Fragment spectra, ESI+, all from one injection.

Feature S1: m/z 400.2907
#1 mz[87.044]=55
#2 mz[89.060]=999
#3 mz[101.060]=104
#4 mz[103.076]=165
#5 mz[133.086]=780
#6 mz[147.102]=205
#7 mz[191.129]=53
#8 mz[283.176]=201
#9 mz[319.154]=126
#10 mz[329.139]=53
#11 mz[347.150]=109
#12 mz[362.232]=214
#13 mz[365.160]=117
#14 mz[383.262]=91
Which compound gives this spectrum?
Ion C18H42NO8+, likely [M+NH4]+ of C18H38O8; structure open. Class: Organooxygen compounds. Estimated probability 0.98. RT 321 s.
Annotated peaks: 87.044 C4H7O2+; 89.060 C4H9O2+; 101.060 C5H9O2+; 103.076 C5H11O2+; 133.086 C6H13O3+; 147.102 C7H15O3+; 191.129 C9H19O4+; 283.176 C12H27O7+

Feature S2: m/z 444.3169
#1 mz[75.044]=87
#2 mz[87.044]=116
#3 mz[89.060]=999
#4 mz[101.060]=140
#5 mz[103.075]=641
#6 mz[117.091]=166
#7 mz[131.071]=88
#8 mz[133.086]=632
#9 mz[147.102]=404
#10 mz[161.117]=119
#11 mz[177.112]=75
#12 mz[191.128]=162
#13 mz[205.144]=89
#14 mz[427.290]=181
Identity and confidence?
Ion C20H46NO9+, likely [M+NH4]+ of C20H42O9; structure open. Class: Organooxygen compounds. Estimated probability 0.93. RT 325 s.
Annotated peaks: 75.044 C3H7O2+; 87.044 C4H7O2+; 89.060 C4H9O2+; 101.060 C5H9O2+; 103.075 C5H11O2+; 117.091 C6H13O2+; 131.071 C6H11O3+; 133.086 C6H13O3+; 147.102 C7H15O3+; 161.117 C8H17O3+; 177.112 C8H17O4+; 191.128 C9H19O4+; 205.144 C10H21O4+; 427.290 C20H43O9+

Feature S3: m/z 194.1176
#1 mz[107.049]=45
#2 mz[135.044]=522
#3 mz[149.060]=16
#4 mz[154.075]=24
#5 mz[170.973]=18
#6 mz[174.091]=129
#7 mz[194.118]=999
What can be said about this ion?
Ion formula C11H16NO2+; adduct and structure open. Estimated probability 0.99. RT 325 s.
Annotated peaks: 107.049 C7H7O+; 135.044 C8H7O2+; 194.118 C11H16NO2+ precursor

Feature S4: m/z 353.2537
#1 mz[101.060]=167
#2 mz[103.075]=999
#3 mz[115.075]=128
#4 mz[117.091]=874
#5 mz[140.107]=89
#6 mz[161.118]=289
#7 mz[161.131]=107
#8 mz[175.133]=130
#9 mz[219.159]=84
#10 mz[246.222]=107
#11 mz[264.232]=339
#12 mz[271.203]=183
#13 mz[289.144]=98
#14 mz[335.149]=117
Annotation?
Ion C17H37O7+, likely [M+H]+ of C17H36O7; structure open. Estimated probability 0.94. RT 333 s.
Annotated peaks: 101.060 C5H9O2+; 103.075 C5H11O2+; 115.075 C6H11O2+; 117.091 C6H13O2+; 161.118 C8H17O3+; 175.133 C9H19O3+; 219.159 C11H23O4+

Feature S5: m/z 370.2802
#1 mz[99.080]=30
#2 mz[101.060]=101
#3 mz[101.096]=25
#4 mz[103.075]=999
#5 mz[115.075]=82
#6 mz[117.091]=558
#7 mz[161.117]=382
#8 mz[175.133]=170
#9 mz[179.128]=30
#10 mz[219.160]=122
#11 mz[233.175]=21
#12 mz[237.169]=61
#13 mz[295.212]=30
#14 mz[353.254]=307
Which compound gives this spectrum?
Ion C17H40NO7+, likely [M+NH4]+ of C17H36O7; structure open. Class: Organooxygen compounds. Estimated probability 0.98. RT 339 s.
Annotated peaks: 101.060 C5H9O2+; 103.075 C5H11O2+; 115.075 C6H11O2+; 117.091 C6H13O2+; 161.117 C8H17O3+; 175.133 C9H19O3+; 237.169 C11H25O5+; 353.254 C17H37O7+
Chance of each structure for C17H36O7 [M+NH4]+: CC(O)COC(C)COC(C)COC(C)COC(C)COCCO (in silico), p=7%; OCCCOCCCOCCCOCCCOCCOCCCO (in silico), p=3%; none of these, p=90%

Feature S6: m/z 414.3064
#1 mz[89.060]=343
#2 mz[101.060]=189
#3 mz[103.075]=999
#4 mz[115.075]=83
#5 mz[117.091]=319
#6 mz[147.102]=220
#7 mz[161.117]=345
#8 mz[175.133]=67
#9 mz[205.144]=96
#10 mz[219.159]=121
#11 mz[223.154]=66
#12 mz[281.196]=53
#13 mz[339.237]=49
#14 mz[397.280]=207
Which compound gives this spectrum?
Ion C19H44NO8+, likely [M+NH4]+ of C19H40O8; structure open. Class: Organooxygen compounds. Estimated probability 0.93. RT 342 s.
Annotated peaks: 89.060 C4H9O2+; 101.060 C5H9O2+; 103.075 C5H11O2+; 115.075 C6H11O2+; 117.091 C6H13O2+; 147.102 C7H15O3+; 161.117 C8H17O3+; 175.133 C9H19O3+; 205.144 C10H21O4+; 219.159 C11H23O4+; 223.154 C10H23O5+; 281.196 C13H29O6+; 339.237 C16H35O7+; 397.280 C19H41O8+

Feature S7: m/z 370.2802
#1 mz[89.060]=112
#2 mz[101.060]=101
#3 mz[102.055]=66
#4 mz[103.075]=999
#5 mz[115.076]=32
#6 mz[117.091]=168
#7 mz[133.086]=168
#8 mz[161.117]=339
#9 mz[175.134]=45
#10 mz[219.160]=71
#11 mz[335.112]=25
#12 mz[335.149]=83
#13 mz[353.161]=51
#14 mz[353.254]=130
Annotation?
Ion C17H40NO7+, likely [M+NH4]+ of C17H36O7; structure open. Class: Organooxygen compounds. Estimated probability 0.94. RT 345 s.
Annotated peaks: 89.060 C4H9O2+; 101.060 C5H9O2+; 103.075 C5H11O2+; 117.091 C6H13O2+; 133.086 C6H13O3+; 161.117 C8H17O3+; 175.134 C9H19O3+; 353.254 C17H37O7+
Chance of each structure for C17H36O7 [M+NH4]+: CC(O)COC(C)COC(C)COC(C)COC(C)COCCO (in silico), p=7%; OCCCOCCCOCCCOCCCOCCOCCCO (in silico), p=3%; none of these, p=90%

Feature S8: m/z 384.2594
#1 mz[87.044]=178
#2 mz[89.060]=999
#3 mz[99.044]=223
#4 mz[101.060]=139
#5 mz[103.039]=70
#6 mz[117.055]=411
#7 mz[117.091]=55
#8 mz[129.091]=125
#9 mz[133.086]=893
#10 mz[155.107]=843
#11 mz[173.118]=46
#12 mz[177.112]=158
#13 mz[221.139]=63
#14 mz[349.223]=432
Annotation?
Ion C17H38NO8+, likely [M+NH4]+ of C17H34O8; structure open. Estimated probability 0.99. RT 353 s.
Annotated peaks: 87.044 C4H7O2+; 89.060 C4H9O2+; 99.044 C5H7O2+; 101.060 C5H9O2+; 103.039 C4H7O3+; 117.055 C5H9O3+; 117.091 C6H13O2+; 129.091 C7H13O2+; 133.086 C6H13O3+; 155.107 C9H15O2+; 173.118 C9H17O3+; 177.112 C8H17O4+; 221.139 C10H21O5+; 349.223 C17H33O7+

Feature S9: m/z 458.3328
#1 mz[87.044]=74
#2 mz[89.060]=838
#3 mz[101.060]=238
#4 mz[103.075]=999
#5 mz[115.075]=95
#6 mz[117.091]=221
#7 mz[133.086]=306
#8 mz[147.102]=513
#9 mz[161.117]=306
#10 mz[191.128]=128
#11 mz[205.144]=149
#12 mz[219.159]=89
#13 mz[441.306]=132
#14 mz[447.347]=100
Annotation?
Ion C21H48NO9+, likely [M+NH4]+ of C21H44O9; structure open. Class: Organooxygen compounds. Estimated probability 0.92. RT 355 s.
Annotated peaks: 87.044 C4H7O2+; 89.060 C4H9O2+; 101.060 C5H9O2+; 103.075 C5H11O2+; 115.075 C6H11O2+; 117.091 C6H13O2+; 133.086 C6H13O3+; 147.102 C7H15O3+; 161.117 C8H17O3+; 191.128 C9H19O4+; 205.144 C10H21O4+; 219.159 C11H23O4+; 441.306 C21H45O9+

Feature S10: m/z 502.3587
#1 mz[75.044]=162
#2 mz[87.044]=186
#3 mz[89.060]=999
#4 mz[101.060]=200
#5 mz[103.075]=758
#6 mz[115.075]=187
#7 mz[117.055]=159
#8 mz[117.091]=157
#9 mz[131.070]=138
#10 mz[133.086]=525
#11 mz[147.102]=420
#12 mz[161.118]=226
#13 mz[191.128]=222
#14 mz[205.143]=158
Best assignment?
Ion C23H52NO10+, likely [M+NH4]+ of C23H48O10; structure open. Class: Organooxygen compounds. Estimated probability 0.98. RT 357 s.
Annotated peaks: 75.044 C3H7O2+; 87.044 C4H7O2+; 89.060 C4H9O2+; 101.060 C5H9O2+; 103.075 C5H11O2+; 115.075 C6H11O2+; 117.055 C5H9O3+; 117.091 C6H13O2+; 131.070 C6H11O3+; 133.086 C6H13O3+; 147.102 C7H15O3+; 161.118 C8H17O3+; 191.128 C9H19O4+; 205.143 C10H21O4+

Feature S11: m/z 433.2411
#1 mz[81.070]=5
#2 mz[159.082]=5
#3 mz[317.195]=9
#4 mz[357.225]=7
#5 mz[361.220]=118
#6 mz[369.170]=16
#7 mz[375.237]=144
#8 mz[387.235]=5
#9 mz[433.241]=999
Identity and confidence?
Ion C19H38NaO9+, likely [M+Na]+ of C19H38O9; structure open. Class: Carboxylic acids and derivatives. Estimated probability 0.98. RT 358 s.
Annotated peaks: 317.195 C16H29O6+; 357.225 C17H34NaO6+; 361.220 C16H34NaO7+; 433.241 C19H38NaO9+ precursor
Chance of each structure for C19H38O9 [M+Na]+: CCCCOCCOCCOCCOCCOCCOCCOCCC(=O)O, p=36%; CCC(C)COCCOCCOCCOCCOCCOCCOCC(=O)O, p=9%; none of these, p=55%

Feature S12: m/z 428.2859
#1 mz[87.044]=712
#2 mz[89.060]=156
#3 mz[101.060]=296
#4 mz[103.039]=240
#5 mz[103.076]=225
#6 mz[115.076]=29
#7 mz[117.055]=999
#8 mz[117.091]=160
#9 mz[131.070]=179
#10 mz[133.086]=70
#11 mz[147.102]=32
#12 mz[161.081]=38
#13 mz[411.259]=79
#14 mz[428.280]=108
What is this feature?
Ion C19H42NO9+, likely [M+NH4]+ of C19H38O9; structure open. Class: Carboxylic acids and derivatives. Estimated probability 0.96. RT 359 s.
Annotated peaks: 87.044 C4H7O2+; 89.060 C4H9O2+; 101.060 C5H9O2+; 103.039 C4H7O3+; 103.076 C5H11O2+; 117.055 C5H9O3+; 117.091 C6H13O2+; 131.070 C6H11O3+; 133.086 C6H13O3+; 411.259 C19H39O9+

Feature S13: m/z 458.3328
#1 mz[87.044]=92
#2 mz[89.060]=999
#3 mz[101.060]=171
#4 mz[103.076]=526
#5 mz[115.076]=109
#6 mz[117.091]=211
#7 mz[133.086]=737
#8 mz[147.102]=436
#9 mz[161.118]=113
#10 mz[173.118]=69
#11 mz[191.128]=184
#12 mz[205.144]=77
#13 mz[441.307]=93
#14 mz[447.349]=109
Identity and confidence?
Ion C21H48NO9+, likely [M+NH4]+ of C21H44O9; structure open. Estimated probability 0.91. RT 362 s.
Annotated peaks: 87.044 C4H7O2+; 89.060 C4H9O2+; 101.060 C5H9O2+; 103.076 C5H11O2+; 115.076 C6H11O2+; 117.091 C6H13O2+; 133.086 C6H13O3+; 147.102 C7H15O3+; 161.118 C8H17O3+; 173.118 C9H17O3+; 191.128 C9H19O4+; 205.144 C10H21O4+; 441.307 C21H45O9+

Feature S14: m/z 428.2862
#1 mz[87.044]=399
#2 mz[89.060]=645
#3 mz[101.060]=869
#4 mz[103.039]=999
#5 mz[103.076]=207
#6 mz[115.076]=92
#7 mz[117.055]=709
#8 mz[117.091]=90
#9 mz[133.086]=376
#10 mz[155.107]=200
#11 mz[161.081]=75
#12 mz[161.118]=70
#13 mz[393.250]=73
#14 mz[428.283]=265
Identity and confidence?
Ion C19H42NO9+, likely [M+NH4]+ of C19H38O9; structure open. Class: Carboxylic acids and derivatives. Estimated probability 0.93. RT 365 s.
Annotated peaks: 87.044 C4H7O2+; 89.060 C4H9O2+; 101.060 C5H9O2+; 103.039 C4H7O3+; 103.076 C5H11O2+; 115.076 C6H11O2+; 117.055 C5H9O3+; 117.091 C6H13O2+; 133.086 C6H13O3+; 155.107 C9H15O2+; 161.081 C7H13O4+; 161.118 C8H17O3+; 393.250 C19H37O8+; 428.283 C19H42NO9+ precursor

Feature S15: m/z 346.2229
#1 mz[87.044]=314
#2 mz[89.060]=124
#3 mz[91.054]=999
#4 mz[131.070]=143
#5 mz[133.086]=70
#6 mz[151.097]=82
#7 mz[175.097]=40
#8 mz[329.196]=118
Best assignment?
Ion formula C17H32NO6+; adduct and structure open. Estimated probability 0.95. RT 380 s.
Annotated peaks: 87.044 C4H7O2+; 89.060 C4H9O2+; 91.054 C7H7+; 131.070 C6H11O3+; 133.086 C6H13O3+; 151.097 C6H15O4+; 329.196 C17H29O6+

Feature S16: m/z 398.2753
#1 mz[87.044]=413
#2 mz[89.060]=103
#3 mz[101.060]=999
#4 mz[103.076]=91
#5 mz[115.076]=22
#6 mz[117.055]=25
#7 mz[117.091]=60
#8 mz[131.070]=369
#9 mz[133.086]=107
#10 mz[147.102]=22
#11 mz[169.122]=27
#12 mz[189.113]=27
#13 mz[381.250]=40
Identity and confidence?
Ion C18H40NO8+, likely [M+NH4]+ of C18H36O8; structure open. Estimated probability 0.98. RT 384 s.
Annotated peaks: 87.044 C4H7O2+; 89.060 C4H9O2+; 101.060 C5H9O2+; 103.076 C5H11O2+; 117.091 C6H13O2+; 131.070 C6H11O3+; 133.086 C6H13O3+; 381.250 C18H37O8+

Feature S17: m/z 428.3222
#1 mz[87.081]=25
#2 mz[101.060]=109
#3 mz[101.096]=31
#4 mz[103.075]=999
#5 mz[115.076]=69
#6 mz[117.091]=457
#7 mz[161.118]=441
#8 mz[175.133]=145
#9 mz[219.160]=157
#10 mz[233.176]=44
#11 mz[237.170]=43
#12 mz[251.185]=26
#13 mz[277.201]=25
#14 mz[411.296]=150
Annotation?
Ion C20H46NO8+, likely [M+NH4]+ of C20H42O8; structure open. Class: Glycerolipids. Estimated probability 0.99. RT 385 s.
Annotated peaks: 101.060 C5H9O2+; 103.075 C5H11O2+; 115.076 C6H11O2+; 117.091 C6H13O2+; 161.118 C8H17O3+; 175.133 C9H19O3+; 219.160 C11H23O4+; 233.176 C12H25O4+; 237.170 C11H25O5+; 411.296 C20H43O8+

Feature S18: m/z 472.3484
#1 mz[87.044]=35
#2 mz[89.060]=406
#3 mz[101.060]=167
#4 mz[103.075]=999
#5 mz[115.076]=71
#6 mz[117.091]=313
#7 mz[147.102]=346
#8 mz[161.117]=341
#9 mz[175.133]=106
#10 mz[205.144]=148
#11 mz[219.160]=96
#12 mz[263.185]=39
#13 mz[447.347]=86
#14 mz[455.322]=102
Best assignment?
Ion C22H50NO9+, likely [M+NH4]+ of C22H46O9; structure open. Class: Organooxygen compounds. Estimated probability 0.94. RT 391 s.
Annotated peaks: 89.060 C4H9O2+; 101.060 C5H9O2+; 103.075 C5H11O2+; 115.076 C6H11O2+; 117.091 C6H13O2+; 147.102 C7H15O3+; 161.117 C8H17O3+; 175.133 C9H19O3+; 205.144 C10H21O4+; 219.160 C11H23O4+; 455.322 C22H47O9+

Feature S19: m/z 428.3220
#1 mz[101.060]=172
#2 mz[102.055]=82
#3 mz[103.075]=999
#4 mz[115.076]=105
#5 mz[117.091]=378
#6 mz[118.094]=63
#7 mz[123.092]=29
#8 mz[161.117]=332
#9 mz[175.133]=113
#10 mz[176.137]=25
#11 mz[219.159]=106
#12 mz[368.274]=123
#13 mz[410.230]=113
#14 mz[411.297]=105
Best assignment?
Ion C20H46NO8+, likely [M+NH4]+ of C20H42O8; structure open. Class: Glycerolipids. Estimated probability 0.97. RT 391 s.
Annotated peaks: 101.060 C5H9O2+; 103.075 C5H11O2+; 115.076 C6H11O2+; 117.091 C6H13O2+; 161.117 C8H17O3+; 175.133 C9H19O3+; 219.159 C11H23O4+; 411.297 C20H43O8+

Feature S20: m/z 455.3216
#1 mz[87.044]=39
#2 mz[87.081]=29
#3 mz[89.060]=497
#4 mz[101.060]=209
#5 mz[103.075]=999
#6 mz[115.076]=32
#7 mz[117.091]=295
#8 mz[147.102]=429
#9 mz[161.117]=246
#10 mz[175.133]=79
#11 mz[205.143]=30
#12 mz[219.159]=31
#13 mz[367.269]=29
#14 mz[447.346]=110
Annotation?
Ion C22H47O9+, likely [M+H]+ of C22H46O9; structure open. Class: Organooxygen compounds. Estimated probability 0.97. RT 392 s.
Annotated peaks: 89.060 C4H9O2+; 101.060 C5H9O2+; 103.075 C5H11O2+; 117.091 C6H13O2+; 147.102 C7H15O3+; 161.117 C8H17O3+; 175.133 C9H19O3+
Chance of each structure for C22H46O9 [M+H]+: OCCCOCCCOCCCOCCCOCCCOCCCOCCOCCO (in silico), p=6%; CC(CO)OCC(C)OCC(C)OCC(C)OCC(C)OCC(C)OCCOCCO (in silico), p=5%; none of these, p=89%

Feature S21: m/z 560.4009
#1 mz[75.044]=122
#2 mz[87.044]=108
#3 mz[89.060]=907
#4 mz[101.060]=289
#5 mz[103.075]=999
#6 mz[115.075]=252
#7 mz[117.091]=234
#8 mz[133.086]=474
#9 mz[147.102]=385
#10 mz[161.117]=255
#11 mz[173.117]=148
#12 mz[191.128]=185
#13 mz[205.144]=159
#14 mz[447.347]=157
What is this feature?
Ion C26H58NO11+, likely [M+NH4]+ of C26H54O11; structure open. Class: Organooxygen compounds. Estimated probability 0.95. RT 394 s.
Annotated peaks: 75.044 C3H7O2+; 87.044 C4H7O2+; 89.060 C4H9O2+; 101.060 C5H9O2+; 103.075 C5H11O2+; 115.075 C6H11O2+; 117.091 C6H13O2+; 133.086 C6H13O3+; 147.102 C7H15O3+; 161.117 C8H17O3+; 173.117 C9H17O3+; 191.128 C9H19O4+; 205.144 C10H21O4+

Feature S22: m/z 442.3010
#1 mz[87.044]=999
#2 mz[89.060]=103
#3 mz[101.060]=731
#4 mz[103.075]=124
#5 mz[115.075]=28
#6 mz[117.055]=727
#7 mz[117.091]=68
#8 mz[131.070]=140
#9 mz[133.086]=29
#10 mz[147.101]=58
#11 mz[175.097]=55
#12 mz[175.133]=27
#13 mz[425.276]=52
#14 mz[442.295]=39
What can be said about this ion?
Ion C20H44NO9+, likely [M+NH4]+ of C20H40O9; structure open. Estimated probability 0.97. RT 396 s.
Annotated peaks: 87.044 C4H7O2+; 89.060 C4H9O2+; 101.060 C5H9O2+; 103.075 C5H11O2+; 117.055 C5H9O3+; 117.091 C6H13O2+; 131.070 C6H11O3+; 147.101 C7H15O3+; 175.097 C8H15O4+; 425.276 C20H41O9+

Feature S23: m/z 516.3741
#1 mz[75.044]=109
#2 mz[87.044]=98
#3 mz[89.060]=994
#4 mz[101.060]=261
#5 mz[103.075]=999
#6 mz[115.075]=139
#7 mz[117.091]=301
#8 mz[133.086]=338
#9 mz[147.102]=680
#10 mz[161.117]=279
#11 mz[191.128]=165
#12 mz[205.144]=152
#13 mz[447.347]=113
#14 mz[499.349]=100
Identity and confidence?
Ion C24H54NO10+, likely [M+NH4]+ of C24H50O10; structure open. Class: Organooxygen compounds. Estimated probability 0.99. RT 397 s.
Annotated peaks: 75.044 C3H7O2+; 87.044 C4H7O2+; 89.060 C4H9O2+; 101.060 C5H9O2+; 103.075 C5H11O2+; 115.075 C6H11O2+; 117.091 C6H13O2+; 133.086 C6H13O3+; 147.102 C7H15O3+; 161.117 C8H17O3+; 191.128 C9H19O4+; 205.144 C10H21O4+; 499.349 C24H51O10+

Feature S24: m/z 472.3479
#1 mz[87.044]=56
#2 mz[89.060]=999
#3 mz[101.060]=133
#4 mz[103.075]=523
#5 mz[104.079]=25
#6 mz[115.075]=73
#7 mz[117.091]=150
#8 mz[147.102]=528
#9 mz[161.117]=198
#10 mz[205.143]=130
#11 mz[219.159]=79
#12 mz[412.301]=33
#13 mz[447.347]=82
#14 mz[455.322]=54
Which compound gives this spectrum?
Ion C22H50NO9+, likely [M+NH4]+ of C22H46O9; structure open. Class: Organooxygen compounds. Estimated probability 0.92. RT 397 s.
Annotated peaks: 87.044 C4H7O2+; 89.060 C4H9O2+; 101.060 C5H9O2+; 103.075 C5H11O2+; 115.075 C6H11O2+; 117.091 C6H13O2+; 147.102 C7H15O3+; 161.117 C8H17O3+; 205.143 C10H21O4+; 219.159 C11H23O4+; 455.322 C22H47O9+

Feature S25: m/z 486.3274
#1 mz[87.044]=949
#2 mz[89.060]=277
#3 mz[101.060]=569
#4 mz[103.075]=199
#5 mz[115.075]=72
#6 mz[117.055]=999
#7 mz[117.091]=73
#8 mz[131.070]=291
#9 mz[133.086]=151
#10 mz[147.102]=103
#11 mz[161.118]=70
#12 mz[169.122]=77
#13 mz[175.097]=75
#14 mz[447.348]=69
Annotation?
Ion C22H48NO10+, likely [M+NH4]+ of C22H44O10; structure open. Class: Carboxylic acids and derivatives. Estimated probability 0.97. RT 399 s.
Annotated peaks: 87.044 C4H7O2+; 89.060 C4H9O2+; 101.060 C5H9O2+; 103.075 C5H11O2+; 115.075 C6H11O2+; 117.055 C5H9O3+; 117.091 C6H13O2+; 131.070 C6H11O3+; 133.086 C6H13O3+; 147.102 C7H15O3+; 161.118 C8H17O3+; 169.122 C10H17O2+; 175.097 C8H15O4+
Chance of each structure for C22H44O10 [M+NH4]+: COCCOCCOCCOCCOCCOCCOCCOCCC(=O)OC(C)(C)C, p=16%; CCCCOCCOCCOCCOCCOCCOCCOCCOCCC(=O)OC, p=11%; CCOC(=O)CCOCCOCCOCCOCCOCCOCCOCCOC(C)C, p=5%; none of these, p=68%

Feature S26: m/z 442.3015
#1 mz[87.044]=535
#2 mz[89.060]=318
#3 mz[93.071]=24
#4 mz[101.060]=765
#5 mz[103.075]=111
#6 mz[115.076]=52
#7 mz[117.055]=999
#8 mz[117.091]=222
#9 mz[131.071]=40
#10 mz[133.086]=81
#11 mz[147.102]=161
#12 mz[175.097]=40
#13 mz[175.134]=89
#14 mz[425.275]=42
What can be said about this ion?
Ion C20H44NO9+, likely [M+NH4]+ of C20H40O9; structure open. Estimated probability 0.97. RT 402 s.
Annotated peaks: 87.044 C4H7O2+; 89.060 C4H9O2+; 101.060 C5H9O2+; 103.075 C5H11O2+; 115.076 C6H11O2+; 117.055 C5H9O3+; 117.091 C6H13O2+; 133.086 C6H13O3+; 147.102 C7H15O3+; 175.097 C8H15O4+; 175.134 C9H19O3+; 425.275 C20H41O9+

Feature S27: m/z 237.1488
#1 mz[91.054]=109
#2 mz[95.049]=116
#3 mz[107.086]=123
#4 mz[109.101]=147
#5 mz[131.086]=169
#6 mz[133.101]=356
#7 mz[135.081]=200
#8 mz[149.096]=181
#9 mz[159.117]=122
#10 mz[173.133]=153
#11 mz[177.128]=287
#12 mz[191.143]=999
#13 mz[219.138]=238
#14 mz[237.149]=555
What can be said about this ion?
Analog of Quadrone (CC1(C)CC23C4COC(=O)C2CCC1C3CC4=O); mass difference -12.0000, -C. 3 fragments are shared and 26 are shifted. So [M+H]+ of C14H20O3. The scaffold is a hypothesis. RT 402 s.
Annotated peaks: 91.054 C7H7+; 95.049 C6H7O+; 107.086 C8H11+; 109.101 C8H13+; 131.086 C10H11+; 133.101 C10H13+; 135.081 C9H11O+; 149.096 C10H13O+; 159.117 C12H15+; 173.133 C13H17+; 177.128 C12H17O+; 191.143 C13H19O+; 219.138 C14H19O2+; 237.149 C14H21O3+ precursor

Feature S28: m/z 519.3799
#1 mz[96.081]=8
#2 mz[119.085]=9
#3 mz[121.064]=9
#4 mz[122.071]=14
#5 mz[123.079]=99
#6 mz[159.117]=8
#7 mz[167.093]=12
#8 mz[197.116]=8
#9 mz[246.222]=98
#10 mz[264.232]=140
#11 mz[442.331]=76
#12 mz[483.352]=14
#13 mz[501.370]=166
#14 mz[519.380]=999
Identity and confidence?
Ion formula C30H51N2O5+; adduct and structure open. Estimated probability 1.00. RT 409 s.
Annotated peaks: 96.081 C6H10N+; 119.085 C9H11+; 121.064 C8H9O+; 159.117 C12H15+; 246.222 C17H28N+; 264.232 C17H30NO+; 442.331 C28H44NO3+; 501.370 C30H49N2O4+; 519.380 C30H51N2O5+ precursor

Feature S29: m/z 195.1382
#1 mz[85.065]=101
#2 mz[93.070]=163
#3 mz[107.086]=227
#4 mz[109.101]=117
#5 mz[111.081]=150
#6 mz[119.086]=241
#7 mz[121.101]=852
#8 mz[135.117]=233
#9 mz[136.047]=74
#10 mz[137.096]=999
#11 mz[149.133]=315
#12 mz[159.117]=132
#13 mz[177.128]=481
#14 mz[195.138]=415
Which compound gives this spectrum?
Ion formula C12H19O2+; adduct and structure open. Estimated probability 1.00. RT 409 s.
Annotated peaks: 85.065 C5H9O+; 93.070 C7H9+; 107.086 C8H11+; 109.101 C8H13+; 111.081 C7H11O+; 119.086 C9H11+; 121.101 C9H13+; 135.117 C10H15+; 137.096 C9H13O+; 149.133 C11H17+; 159.117 C12H15+; 177.128 C12H17O+; 195.138 C12H19O2+ precursor

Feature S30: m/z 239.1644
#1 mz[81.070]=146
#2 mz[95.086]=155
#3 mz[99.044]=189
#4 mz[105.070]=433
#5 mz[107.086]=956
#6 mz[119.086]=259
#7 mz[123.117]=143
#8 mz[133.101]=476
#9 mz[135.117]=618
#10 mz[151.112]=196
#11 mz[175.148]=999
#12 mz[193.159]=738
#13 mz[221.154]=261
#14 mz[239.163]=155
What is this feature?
Ion C14H23O3+, likely [M+H]+ of C14H22O3; structure open. Estimated probability 0.84. RT 413 s.
Annotated peaks: 81.070 C6H9+; 95.086 C7H11+; 99.044 C5H7O2+; 105.070 C8H9+; 107.086 C8H11+; 119.086 C9H11+; 123.117 C9H15+; 133.101 C10H13+; 135.117 C10H15+; 151.112 C10H15O+; 175.148 C13H19+; 193.159 C13H21O+; 221.154 C14H21O2+; 239.163 C14H23O3+ precursor

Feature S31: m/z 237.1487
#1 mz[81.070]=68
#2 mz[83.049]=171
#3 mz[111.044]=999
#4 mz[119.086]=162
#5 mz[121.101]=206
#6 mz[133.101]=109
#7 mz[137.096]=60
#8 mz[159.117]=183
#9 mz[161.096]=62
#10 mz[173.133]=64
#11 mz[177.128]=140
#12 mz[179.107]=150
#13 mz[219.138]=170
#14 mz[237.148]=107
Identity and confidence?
Ion C14H21O3+, likely [M+H]+ of C14H20O3; structure open. Estimated probability 0.89. RT 419 s.
Annotated peaks: 81.070 C6H9+; 83.049 C5H7O+; 111.044 C6H7O2+; 119.086 C9H11+; 121.101 C9H13+; 133.101 C10H13+; 137.096 C9H13O+; 159.117 C12H15+; 161.096 C11H13O+; 173.133 C13H17+; 177.128 C12H17O+; 179.107 C11H15O2+; 219.138 C14H19O2+; 237.148 C14H21O3+ precursor

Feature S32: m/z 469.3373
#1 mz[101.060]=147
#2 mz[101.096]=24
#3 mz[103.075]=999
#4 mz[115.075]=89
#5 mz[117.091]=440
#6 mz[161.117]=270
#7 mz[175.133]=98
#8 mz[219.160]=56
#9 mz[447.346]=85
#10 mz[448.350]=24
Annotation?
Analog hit: PPG (7) | CC(O)COC(C)COC(C)COC(C)COC(C)COC(C)COC(C)CO | [M+H]+ | delta +44.0262 | +C2H4O. (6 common, 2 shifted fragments) Formula C23H48O9, [M+H]+. The link is tentative. RT 427 s.
Annotated peaks: 101.060 C5H9O2+; 103.075 C5H11O2+; 115.075 C6H11O2+; 117.091 C6H13O2+; 161.117 C8H17O3+; 175.133 C9H19O3+; 219.160 C11H23O4+

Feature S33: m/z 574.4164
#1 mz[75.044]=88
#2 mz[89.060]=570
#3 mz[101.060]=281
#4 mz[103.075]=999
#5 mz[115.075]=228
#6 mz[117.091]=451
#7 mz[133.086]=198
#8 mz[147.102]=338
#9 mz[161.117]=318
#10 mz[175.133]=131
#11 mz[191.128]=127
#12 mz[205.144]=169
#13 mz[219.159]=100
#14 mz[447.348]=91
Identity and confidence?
Ion C27H60NO11+, likely [M+NH4]+ of C27H56O11; structure open. Class: Organooxygen compounds. Estimated probability 0.97. RT 427 s.
Annotated peaks: 75.044 C3H7O2+; 89.060 C4H9O2+; 101.060 C5H9O2+; 103.075 C5H11O2+; 115.075 C6H11O2+; 117.091 C6H13O2+; 133.086 C6H13O3+; 147.102 C7H15O3+; 161.117 C8H17O3+; 175.133 C9H19O3+; 191.128 C9H19O4+; 205.144 C10H21O4+; 219.159 C11H23O4+

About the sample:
Sample origin: Pseudo-nitzschia subpacifica
MS platform: Q-Exactive
Study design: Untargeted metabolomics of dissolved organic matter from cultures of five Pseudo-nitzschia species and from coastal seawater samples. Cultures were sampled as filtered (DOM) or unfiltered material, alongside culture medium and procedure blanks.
Extract: filtered (DOM)
Material: culture dissolved organic matter
Title: Pseudonitzschia Metabolomes
Repository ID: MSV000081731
